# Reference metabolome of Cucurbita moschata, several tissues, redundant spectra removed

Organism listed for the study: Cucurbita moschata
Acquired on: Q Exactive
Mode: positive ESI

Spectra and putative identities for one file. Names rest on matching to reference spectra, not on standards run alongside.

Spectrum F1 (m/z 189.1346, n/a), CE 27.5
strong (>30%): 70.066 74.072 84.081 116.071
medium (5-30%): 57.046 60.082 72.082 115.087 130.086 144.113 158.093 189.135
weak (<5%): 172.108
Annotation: Composition C7H17N4O2+; not identified further. Class: Carboxylic acids and derivatives. (p = 1.00).
Peaks: 189.135 C7H17N4O2+ precursor; 172.108 C7H14N3O2+ loss of NH3; 158.093 C6H12N3O2+ loss of CH5N; 144.113 C6H14N3O+ loss of CH3NO; 130.086 C6H12NO2+ loss of CH5N3; 116.071 C5H10NO2+ loss of C2H7N3; 115.087 C5H11N2O+ loss of C2H6N2O; 84.081 C5H10N+; 72.082 C4H10N+; 70.066 C4H8N+; 60.082 C3H10N+; 57.046 C2H5N2+

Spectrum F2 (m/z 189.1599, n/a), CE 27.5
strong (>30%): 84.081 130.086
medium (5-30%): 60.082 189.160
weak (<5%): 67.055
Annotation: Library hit: Nepsilon,nepsilon,nepsilon-trimethyllysine; C9H20N2O2; [M+H]+; C[N+](C)(C)CCCCC(N)C(=O)[O-]. A positional isomer or stereoisomer could give the same spectrum. Compound class: Organic acids and derivatives / Carboxylic acids and derivatives.
Peaks: 189.160 C9H21N2O2+ precursor; 130.086 C6H12NO2+ loss of C3H9N; 84.081 C5H10N+; 67.055 C5H7+; 60.082 C3H10N+ protonated trimethylamine

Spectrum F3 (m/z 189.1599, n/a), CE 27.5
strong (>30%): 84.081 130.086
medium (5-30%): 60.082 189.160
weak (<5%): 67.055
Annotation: C9H20N2O2, seen as [M+H]+. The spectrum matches Nepsilon,nepsilon,nepsilon-trimethyllysine, C[N+](C)(C)CCCCC(N)C(=O)[O-] (MSI level 2).
Peaks: 189.160 C9H21N2O2+ precursor; 130.086 C6H12NO2+ loss of C3H9N; 84.081 C5H10N+; 67.055 C5H7+; 60.082 C3H10N+ protonated trimethylamine

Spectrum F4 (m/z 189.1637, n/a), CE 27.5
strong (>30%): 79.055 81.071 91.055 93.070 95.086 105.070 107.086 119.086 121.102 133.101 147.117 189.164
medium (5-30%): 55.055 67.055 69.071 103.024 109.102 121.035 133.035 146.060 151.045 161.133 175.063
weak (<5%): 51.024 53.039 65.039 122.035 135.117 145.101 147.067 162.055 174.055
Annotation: Composition C14H21+; not identified further. (p = 1.00).
Peaks: 189.164 C14H21+ precursor; 161.133 C12H17+ loss of C2H4; 147.117 C11H15+ loss of C3H6; 145.101 C11H13+ loss of C3H8; 135.117 C10H15+ loss of C4H6; 133.101 C10H13+ loss of C4H8; 121.102 C9H13+ loss of C5H8; 119.086 C9H11+ loss of C5H10; 109.102 C8H13+ loss of C6H8; 107.086 C8H11+ loss of C6H10; 105.070 C8H9+ loss of C6H12; 95.086 C7H11+ loss of C7H10; 93.070 C7H9+ loss of C7H12; 91.055 C7H7+ loss of C7H14; 81.071 C6H9+; 79.055 C6H7+; 69.071 C5H9+; 67.055 C5H7+; 65.039 C5H5+; 55.055 C4H7+; 53.039 C4H5+

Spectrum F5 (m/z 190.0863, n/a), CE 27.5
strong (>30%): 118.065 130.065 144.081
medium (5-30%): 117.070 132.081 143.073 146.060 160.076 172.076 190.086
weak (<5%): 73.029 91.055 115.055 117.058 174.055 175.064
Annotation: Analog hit: Indolelactic acid | O=C(O)C(O)Cc1c[nH]c2ccccc12 | [M+H]+ | delta -15.9949 | -O. That gives C11H11NO2 ([M+H]+). Suggests one oxygen fewer (a deoxy form). Treat the relationship as a lead only.
Peaks: 190.086 C11H12NO2+ precursor; 172.076 C11H10NO+ loss of H2O; 160.076 C10H10NO+ loss of CH2O; 146.060 C9H8NO+ loss of C2H4O; 144.081 C10H10N+ loss of CH2O2; 143.073 C10H9N+•; 132.081 C9H10N+ loss of C2H2O2; 130.065 C9H8N+ loss of C2H4O2; 118.065 C8H8N+ loss of C3H4O2; 117.070 C9H9+ loss of C2H3NO2; 115.055 C9H7+ loss of C2H5NO2; 91.055 C7H7+ loss of C4H5NO2

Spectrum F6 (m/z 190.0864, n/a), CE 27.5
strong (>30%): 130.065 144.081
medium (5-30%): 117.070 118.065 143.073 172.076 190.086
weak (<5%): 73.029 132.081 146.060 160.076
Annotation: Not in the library, but it fragments like Indolelactic acid (O=C(O)C(O)Cc1c[nH]c2ccccc12) offset by -15.9949 = -O. So [M+H]+ of C11H11NO2. Likely change: one oxygen fewer (a deoxy form). The link is tentative.
Peaks: 190.086 C11H12NO2+ precursor; 172.076 C11H10NO+ loss of H2O; 160.076 C10H10NO+ loss of CH2O; 146.060 C9H8NO+ loss of C2H4O; 144.081 C10H10N+ loss of CH2O2; 132.081 C9H10N+ loss of C2H2O2; 130.065 C9H8N+ loss of C2H4O2; 118.065 C8H8N+ loss of C3H4O2; 117.070 C9H9+ loss of C2H3NO2

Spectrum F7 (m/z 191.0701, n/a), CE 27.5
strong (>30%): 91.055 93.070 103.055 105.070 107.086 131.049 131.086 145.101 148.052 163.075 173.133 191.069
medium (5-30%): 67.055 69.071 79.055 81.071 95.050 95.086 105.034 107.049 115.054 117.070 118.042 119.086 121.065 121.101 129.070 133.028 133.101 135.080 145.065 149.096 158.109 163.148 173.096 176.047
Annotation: Composition C11H11O3+; not identified further. (p = 1.00).
Peaks: 191.069 C11H11O3+ precursor; 176.047 C10H8O3+•; 163.075 C10H11O2+ loss of CO; 148.052 C9H8O2+•; 145.065 C10H9O+ loss of CH2O2; 135.080 C9H11O+ loss of C2O2; 133.028 C8H5O2+ loss of C3H6O; 131.049 C9H7O+ loss of C2H4O2; 129.070 C10H9+ loss of CH2O3; 121.065 C8H9O+ loss of C3H2O2; 119.086 C9H11+ loss of C2O3; 118.042 C8H6O+•; 117.070 C9H9+ loss of C2H2O3; 115.054 C9H7+ loss of C2H4O3; 107.086 C8H11+ loss of C3O3; 107.049 C7H7O+ loss of C4H4O2; 105.070 C8H9+ loss of C3H2O3; 105.034 C7H5O+ loss of C4H6O2; 103.055 C8H7+ loss of C3H4O3; 95.050 C6H7O+ loss of C5H4O2; 93.070 C7H9+ loss of C4H2O3; 91.055 C7H7+; 79.055 C6H7+; 67.055 C5H7+

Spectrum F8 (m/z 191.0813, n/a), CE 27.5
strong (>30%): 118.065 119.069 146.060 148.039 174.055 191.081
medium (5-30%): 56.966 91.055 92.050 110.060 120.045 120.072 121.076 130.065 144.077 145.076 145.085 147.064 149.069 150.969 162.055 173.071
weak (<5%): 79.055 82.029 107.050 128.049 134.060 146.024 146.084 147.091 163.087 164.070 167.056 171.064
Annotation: C10H11N2O2+; most likely C10H10N2O2 as [M+H]+. No structure assigned. (p = 0.82).
Peaks: 191.081 C10H11N2O2+ precursor; 174.055 C10H8NO2+ loss of NH3; 173.071 C10H9N2O+ loss of H2O; 162.055 C9H8NO2+ loss of CH3N; 148.039 C8H6NO2+ loss of C2H5N; 146.060 C9H8NO+ loss of CH3NO; 145.076 C9H9N2+ loss of CH2O2; 130.065 C9H8N+ loss of CH3NO2; 128.049 C9H6N+ loss of CH5NO2; 120.045 C7H6NO+ loss of C3H5NO; 118.065 C8H8N+ loss of C2H3NO2; 110.060 C6H8NO+ loss of C4H3NO; 107.050 C7H7O+ loss of C3H4N2O; 92.050 C6H6N+ loss of C4H5NO2; 91.055 C7H7+

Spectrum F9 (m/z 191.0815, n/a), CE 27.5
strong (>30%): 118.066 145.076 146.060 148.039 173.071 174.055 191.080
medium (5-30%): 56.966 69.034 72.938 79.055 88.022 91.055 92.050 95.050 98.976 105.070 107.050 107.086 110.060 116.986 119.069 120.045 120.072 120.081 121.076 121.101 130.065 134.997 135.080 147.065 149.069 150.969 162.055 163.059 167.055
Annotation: C10H11N2O2+; most likely C10H10N2O2 as [M+H]+. No structure assigned. (p = 0.81).
Peaks: 174.055 C10H8NO2+ loss of NH3; 173.071 C10H9N2O+ loss of H2O; 162.055 C9H8NO2+ loss of CH3N; 148.039 C8H6NO2+ loss of C2H5N; 146.060 C9H8NO+ loss of CH3NO; 145.076 C9H9N2+ loss of CH2O2; 135.080 C9H11O+ loss of CN2O; 130.065 C9H8N+ loss of CH3NO2; 121.076 C7H9N2+ loss of C3H2O2; 120.081 C8H10N+ loss of C2HNO2; 120.045 C7H6NO+ loss of C3H5NO; 118.066 C8H8N+ loss of C2H3NO2; 110.060 C6H8NO+ loss of C4H3NO; 107.086 C8H11+ loss of C2N2O2; 107.050 C7H7O+ loss of C3H4N2O; 105.070 C8H9+ loss of C2H2N2O2; 95.050 C6H7O+ loss of C4H4N2O; 92.050 C6H6N+ loss of C4H5NO2; 91.055 C7H7+; 79.055 C6H7+; 69.034 C4H5O+

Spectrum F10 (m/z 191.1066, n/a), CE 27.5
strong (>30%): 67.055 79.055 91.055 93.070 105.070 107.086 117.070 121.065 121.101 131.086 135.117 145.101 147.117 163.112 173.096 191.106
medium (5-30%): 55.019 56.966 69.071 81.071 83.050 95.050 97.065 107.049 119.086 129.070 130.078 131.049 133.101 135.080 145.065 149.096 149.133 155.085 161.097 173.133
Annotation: Composition C12H15O2+; not identified further. (p = 1.00).
Peaks: 191.106 C12H15O2+ precursor; 173.096 C12H13O+ loss of H2O; 163.112 C11H15O+ loss of CO; 161.097 C11H13O+ loss of CH2O; 155.085 C12H11+ loss of 2 H2O; 149.096 C10H13O+ loss of C2H2O; 147.117 C11H15+ loss of CO2; 145.101 C11H13+ loss of CH2O2; 145.065 C10H9O+ loss of C2H6O; 135.117 C10H15+ loss of C2O2; 135.080 C9H11O+ loss of C3H4O; 133.101 C10H13+ loss of C2H2O2; 131.086 C10H11+ loss of C2H4O2; 131.049 C9H7O+ loss of C3H8O; 130.078 C10H10+•; 129.070 C10H9+ loss of C2H6O2; 121.101 C9H13+ loss of C3H2O2; 121.065 C8H9O+ loss of C4H6O; 119.086 C9H11+ loss of C3H4O2; 117.070 C9H9+ loss of C3H6O2; 107.086 C8H11+ loss of C4H4O2; 107.049 C7H7O+ loss of C5H8O; 105.070 C8H9+ loss of C4H6O2; 97.065 C6H9O+ loss of C6H6O; 95.050 C6H7O+ loss of C6H8O; 93.070 C7H9+ loss of C5H6O2; 91.055 C7H7+; 83.050 C5H7O+; 81.071 C6H9+; 79.055 C6H7+; 69.071 C5H9+; 67.055 C5H7+; 55.019 C3H3O+

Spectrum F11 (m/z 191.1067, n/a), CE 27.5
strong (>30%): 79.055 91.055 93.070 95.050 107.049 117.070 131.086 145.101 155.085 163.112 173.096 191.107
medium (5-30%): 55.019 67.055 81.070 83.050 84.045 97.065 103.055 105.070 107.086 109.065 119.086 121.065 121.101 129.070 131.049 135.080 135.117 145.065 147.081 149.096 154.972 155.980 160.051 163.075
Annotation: Composition C12H15O2+; not identified further. (p = 1.00).
Peaks: 191.107 C12H15O2+ precursor; 173.096 C12H13O+ loss of H2O; 163.112 C11H15O+ loss of CO; 163.075 C10H11O2+ loss of C2H4; 155.085 C12H11+ loss of 2 H2O; 149.096 C10H13O+ loss of C2H2O; 147.081 C10H11O+ loss of C2H4O; 145.101 C11H13+ loss of CH2O2; 145.065 C10H9O+ loss of C2H6O; 135.117 C10H15+ loss of C2O2; 135.080 C9H11O+ loss of C3H4O; 131.086 C10H11+ loss of C2H4O2; 131.049 C9H7O+ loss of C3H8O; 129.070 C10H9+ loss of C2H6O2; 121.101 C9H13+ loss of C3H2O2; 121.065 C8H9O+ loss of C4H6O; 119.086 C9H11+ loss of C3H4O2; 117.070 C9H9+ loss of C3H6O2; 109.065 C7H9O+ loss of C5H6O; 107.086 C8H11+ loss of C4H4O2; 107.049 C7H7O+ loss of C5H8O; 105.070 C8H9+ loss of C4H6O2; 103.055 C8H7+ loss of C4H8O2; 97.065 C6H9O+ loss of C6H6O; 95.050 C6H7O+ loss of C6H8O; 93.070 C7H9+ loss of C5H6O2; 91.055 C7H7+; 83.050 C5H7O+; 81.070 C6H9+; 79.055 C6H7+; 67.055 C5H7+; 55.019 C3H3O+

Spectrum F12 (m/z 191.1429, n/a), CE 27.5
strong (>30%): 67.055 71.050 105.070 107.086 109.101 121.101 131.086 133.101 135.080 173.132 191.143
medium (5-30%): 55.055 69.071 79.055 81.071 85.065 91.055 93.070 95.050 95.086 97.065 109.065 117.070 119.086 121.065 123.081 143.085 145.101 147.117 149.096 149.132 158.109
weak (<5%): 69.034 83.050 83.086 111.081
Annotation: Composition C13H19O+; not identified further. (p = 1.00).
Peaks: 191.143 C13H19O+ precursor; 173.132 C13H17+ loss of H2O; 158.109 C12H14+•; 149.132 C11H17+ loss of C2H2O; 149.096 C10H13O+ loss of C3H6; 147.117 C11H15+ loss of C2H4O; 145.101 C11H13+ loss of C2H6O; 143.085 C11H11+ loss of C2H8O; 135.080 C9H11O+ loss of C4H8; 133.101 C10H13+ loss of C3H6O; 131.086 C10H11+ loss of C3H8O; 123.081 C8H11O+ loss of C5H8; 121.101 C9H13+ loss of C4H6O; 121.065 C8H9O+ loss of C5H10; 119.086 C9H11+ loss of C4H8O; 117.070 C9H9+ loss of C4H10O; 111.081 C7H11O+ loss of C6H8; 109.101 C8H13+ loss of C5H6O; 109.065 C7H9O+ loss of C6H10; 107.086 C8H11+ loss of C5H8O; 105.070 C8H9+ loss of C5H10O; 97.065 C6H9O+ loss of C7H10; 95.086 C7H11+ loss of C6H8O; 95.050 C6H7O+ loss of C7H12; 93.070 C7H9+ loss of C6H10O; 91.055 C7H7+; 85.065 C5H9O+; 83.086 C6H11+; 83.050 C5H7O+; 81.071 C6H9+; 79.055 C6H7+; 71.050 C4H7O+; 69.071 C5H9+; 69.034 C4H5O+; 67.055 C5H7+; 55.055 C4H7+
Candidates for C13H18O [M+H]+, with the chance of each: 23% 4-(2,6,6-trimethylcyclohex-2-en-1-ylidene)but-3-en-2-one, CC(=O)C=C=C1C(C)=CCCC1(C)C; 8% 4-(6,6-dimethyl-2-bicyclo[3.1.1]hept-2-enyl)but-3-en-2-one, CC(=O)C=CC1=CCC2CC1C2(C)C; 69% not listed

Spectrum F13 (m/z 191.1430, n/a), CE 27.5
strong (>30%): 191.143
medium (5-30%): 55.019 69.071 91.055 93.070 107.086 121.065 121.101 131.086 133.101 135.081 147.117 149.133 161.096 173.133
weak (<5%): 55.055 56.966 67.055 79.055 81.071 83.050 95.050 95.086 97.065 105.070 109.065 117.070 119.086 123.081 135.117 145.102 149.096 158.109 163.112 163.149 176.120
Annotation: Composition C13H19O+; not identified further. (p = 1.00).
Peaks: 191.143 C13H19O+ precursor; 173.133 C13H17+ loss of H2O; 163.149 C12H19+ loss of CO; 163.112 C11H15O+ loss of C2H4; 161.096 C11H13O+ loss of C2H6; 149.133 C11H17+ loss of C2H2O; 149.096 C10H13O+ loss of C3H6; 147.117 C11H15+ loss of C2H4O; 145.102 C11H13+ loss of C2H6O; 135.117 C10H15+ loss of C3H4O; 135.081 C9H11O+ loss of C4H8; 133.101 C10H13+ loss of C3H6O; 131.086 C10H11+ loss of C3H8O; 123.081 C8H11O+ loss of C5H8; 121.101 C9H13+ loss of C4H6O; 121.065 C8H9O+ loss of C5H10; 119.086 C9H11+ loss of C4H8O; 117.070 C9H9+ loss of C4H10O; 109.065 C7H9O+ loss of C6H10; 107.086 C8H11+ loss of C5H8O; 105.070 C8H9+ loss of C5H10O; 97.065 C6H9O+ loss of C7H10; 95.086 C7H11+ loss of C6H8O; 95.050 C6H7O+ loss of C7H12; 93.070 C7H9+ loss of C6H10O; 91.055 C7H7+; 83.050 C5H7O+; 81.071 C6H9+; 79.055 C6H7+; 69.071 C5H9+; 67.055 C5H7+; 55.055 C4H7+; 55.019 C3H3O+
Candidates, with the chance of each: 6% 4-[(E)-but-2-enylidene]-3,5,5-trimethylcyclohex-2-en-1-one, CC=CC=C1C(C)=CC(=O)CC1(C)C as [M+H]+; 4% 4-Oxo-.beta.-isodamascol, C=C(C)C(O)C1=C(C)C(=O)CCC1(C)C as [M+H-H2O]+; 3% CC12C=CC(=O)CC1C(C)(C)C(O)CC2 as [M+H-H2O]+; 87% not listed

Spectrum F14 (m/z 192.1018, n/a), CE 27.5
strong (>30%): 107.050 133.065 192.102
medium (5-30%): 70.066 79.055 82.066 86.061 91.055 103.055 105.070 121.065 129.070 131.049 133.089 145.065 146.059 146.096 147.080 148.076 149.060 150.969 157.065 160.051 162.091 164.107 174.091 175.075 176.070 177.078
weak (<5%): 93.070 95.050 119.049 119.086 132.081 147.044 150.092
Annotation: Composition C11H14NO2+; not identified further. (p = 0.99).
Peaks: 192.102 C11H14NO2+ precursor; 177.078 C10H11NO2+•; 176.070 C10H10NO2+ loss of CH4; 175.075 C11H11O2+ loss of NH3; 164.107 C10H14NO+ loss of CO; 162.091 C10H12NO+ loss of CH2O; 157.065 C11H9O+ loss of H2O + NH3; 150.092 C9H12NO+ loss of C2H2O; 149.060 C9H9O2+ loss of C2H5N; 148.076 C9H10NO+ loss of C2H4O; 147.080 C10H11O+ loss of CH3NO; 147.044 C9H7O2+ loss of C2H7N; 146.096 C10H12N+ loss of CH2O2; 145.065 C10H9O+ loss of CH5NO; 133.065 C9H9O+ loss of C2H5NO; 132.081 C9H10N+ loss of C2H4O2; 131.049 C9H7O+ loss of C2H7NO; 129.070 C10H9+ loss of CH5NO2; 121.065 C8H9O+ loss of C3H5NO; 119.086 C9H11+ loss of C2H3NO2; 119.049 C8H7O+ loss of C3H7NO; 107.050 C7H7O+ loss of C4H7NO; 105.070 C8H9+ loss of C3H5NO2; 103.055 C8H7+ loss of C3H7NO2; 95.050 C6H7O+ loss of C5H7NO; 93.070 C7H9+ loss of C4H5NO2; 91.055 C7H7+; 86.061 C4H8NO+; 82.066 C5H8N+; 79.055 C6H7+; 70.066 C4H8N+

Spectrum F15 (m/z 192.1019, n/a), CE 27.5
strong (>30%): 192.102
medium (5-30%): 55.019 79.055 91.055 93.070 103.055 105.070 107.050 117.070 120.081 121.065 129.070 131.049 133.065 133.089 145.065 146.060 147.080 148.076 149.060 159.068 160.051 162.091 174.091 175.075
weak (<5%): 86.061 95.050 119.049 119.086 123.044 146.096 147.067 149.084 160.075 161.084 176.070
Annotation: Composition C11H14NO2+; not identified further. (p = 0.99).
Peaks: 192.102 C11H14NO2+ precursor; 176.070 C10H10NO2+ loss of CH4; 175.075 C11H11O2+ loss of NH3; 174.091 C11H12NO+ loss of H2O; 162.091 C10H12NO+ loss of CH2O; 161.084 C10H11NO+•; 160.075 C10H10NO+ loss of CH4O; 159.068 C10H9NO+•; 149.084 C9H11NO+•; 149.060 C9H9O2+ loss of C2H5N; 148.076 C9H10NO+ loss of C2H4O; 147.080 C10H11O+ loss of CH3NO; 146.096 C10H12N+ loss of CH2O2; 146.060 C9H8NO+ loss of C2H6O; 145.065 C10H9O+ loss of CH5NO; 133.065 C9H9O+ loss of C2H5NO; 131.049 C9H7O+ loss of C2H7NO; 129.070 C10H9+ loss of CH5NO2; 123.044 C7H7O2+ loss of C4H7N; 121.065 C8H9O+ loss of C3H5NO; 120.081 C8H10N+ loss of C3H4O2; 119.086 C9H11+ loss of C2H3NO2; 119.049 C8H7O+ loss of C3H7NO; 117.070 C9H9+ loss of C2H5NO2; 107.050 C7H7O+ loss of C4H7NO; 105.070 C8H9+ loss of C3H5NO2; 103.055 C8H7+ loss of C3H7NO2; 95.050 C6H7O+ loss of C5H7NO; 93.070 C7H9+ loss of C4H5NO2; 91.055 C7H7+; 86.061 C4H8NO+; 79.055 C6H7+; 55.019 C3H3O+

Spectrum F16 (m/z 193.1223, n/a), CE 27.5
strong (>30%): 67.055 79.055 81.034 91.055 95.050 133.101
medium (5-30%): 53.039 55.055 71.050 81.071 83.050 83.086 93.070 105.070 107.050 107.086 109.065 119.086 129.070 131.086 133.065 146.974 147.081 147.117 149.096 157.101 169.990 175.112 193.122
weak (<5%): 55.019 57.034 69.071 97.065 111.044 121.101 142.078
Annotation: Composition C12H17O2+; not identified further. (p = 1.00).
Peaks: 193.122 C12H17O2+ precursor; 175.112 C12H15O+ loss of H2O; 157.101 C12H13+ loss of 2 H2O; 149.096 C10H13O+ loss of C2H4O; 147.117 C11H15+ loss of CH2O2; 147.081 C10H11O+ loss of C2H6O; 133.101 C10H13+ loss of C2H4O2; 133.065 C9H9O+ loss of C3H8O; 131.086 C10H11+ loss of C2H6O2; 129.070 C10H9+ loss of C2H8O2; 119.086 C9H11+ loss of C3H6O2; 109.065 C7H9O+ loss of C5H8O; 107.086 C8H11+ loss of C4H6O2; 107.050 C7H7O+ loss of C5H10O; 105.070 C8H9+ loss of C4H8O2; 97.065 C6H9O+ loss of C6H8O; 95.050 C6H7O+ loss of C6H10O; 93.070 C7H9+; 91.055 C7H7+; 83.086 C6H11+; 83.050 C5H7O+; 81.071 C6H9+; 81.034 C5H5O+; 79.055 C6H7+; 71.050 C4H7O+; 69.071 C5H9+; 67.055 C5H7+; 55.055 C4H7+; 55.019 C3H3O+; 53.039 C4H5+

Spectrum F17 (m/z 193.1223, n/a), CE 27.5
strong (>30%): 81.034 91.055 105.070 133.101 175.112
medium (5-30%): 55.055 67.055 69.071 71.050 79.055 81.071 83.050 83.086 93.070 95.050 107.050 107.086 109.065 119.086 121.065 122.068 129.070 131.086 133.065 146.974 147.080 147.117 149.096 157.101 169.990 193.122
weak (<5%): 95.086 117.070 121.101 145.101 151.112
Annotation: Composition C12H17O2+; not identified further. (p = 0.98).
Peaks: 193.122 C12H17O2+ precursor; 175.112 C12H15O+ loss of H2O; 157.101 C12H13+ loss of 2 H2O; 149.096 C10H13O+ loss of C2H4O; 147.117 C11H15+ loss of CH2O2; 147.080 C10H11O+ loss of C2H6O; 133.101 C10H13+ loss of C2H4O2; 133.065 C9H9O+ loss of C3H8O; 131.086 C10H11+ loss of C2H6O2; 129.070 C10H9+ loss of C2H8O2; 121.101 C9H13+ loss of C3H4O2; 121.065 C8H9O+ loss of C4H8O; 119.086 C9H11+ loss of C3H6O2; 109.065 C7H9O+ loss of C5H8O; 107.086 C8H11+ loss of C4H6O2; 107.050 C7H7O+ loss of C5H10O; 105.070 C8H9+ loss of C4H8O2; 95.086 C7H11+ loss of C5H6O2; 95.050 C6H7O+ loss of C6H10O; 93.070 C7H9+; 91.055 C7H7+; 83.086 C6H11+; 83.050 C5H7O+; 81.071 C6H9+; 81.034 C5H5O+; 79.055 C6H7+; 71.050 C4H7O+; 69.071 C5H9+; 67.055 C5H7+; 55.055 C4H7+
Candidates for C12H18O3 [M+H-H2O]+, with the chance of each: 46% 2-furan-octanoic acid, O=C(O)CCCCCCCc1ccco1; 5% Jasmonic acid, CCC=CCC1C(=O)CCC1CC(=O)O; 49% not listed

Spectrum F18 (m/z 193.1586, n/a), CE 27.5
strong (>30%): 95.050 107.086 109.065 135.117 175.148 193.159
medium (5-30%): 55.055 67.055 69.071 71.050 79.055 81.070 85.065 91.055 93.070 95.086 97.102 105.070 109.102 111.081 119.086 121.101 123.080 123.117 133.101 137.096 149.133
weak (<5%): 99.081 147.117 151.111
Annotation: Composition C13H21O+; not identified further. (p = 1.00).
Peaks: 193.159 C13H21O+ precursor; 175.148 C13H19+ loss of H2O; 149.133 C11H17+ loss of C2H4O; 147.117 C11H15+ loss of C2H6O; 137.096 C9H13O+ loss of C4H8; 135.117 C10H15+ loss of C3H6O; 133.101 C10H13+ loss of C3H8O; 123.117 C9H15+ loss of C4H6O; 123.080 C8H11O+ loss of C5H10; 121.101 C9H13+ loss of C4H8O; 119.086 C9H11+ loss of C4H10O; 111.081 C7H11O+ loss of C6H10; 109.102 C8H13+ loss of C5H8O; 109.065 C7H9O+ loss of C6H12; 107.086 C8H11+ loss of C5H10O; 105.070 C8H9+ loss of C5H12O; 99.081 C6H11O+ loss of C7H10; 97.102 C7H13+ loss of C6H8O; 95.086 C7H11+ loss of C6H10O; 95.050 C6H7O+ loss of C7H14; 93.070 C7H9+; 91.055 C7H7+; 85.065 C5H9O+; 81.070 C6H9+; 79.055 C6H7+; 71.050 C4H7O+; 69.071 C5H9+; 67.055 C5H7+; 55.055 C4H7+
Candidates for C13H20O [M+H]+, with the chance of each: 39% Ionone, CC(=O)C=CC1C(C)=CCCC1(C)C; 10% pseudoionone, CC(=O)C=CC=C(C)CCC=C(C)C; 4% 7-methyl-4-propan-2-yl-1,3,3a,4,5,7a-hexahydroinden-2-one, CC1=CCC(C(C)C)C2CC(=O)CC12; 47% not listed
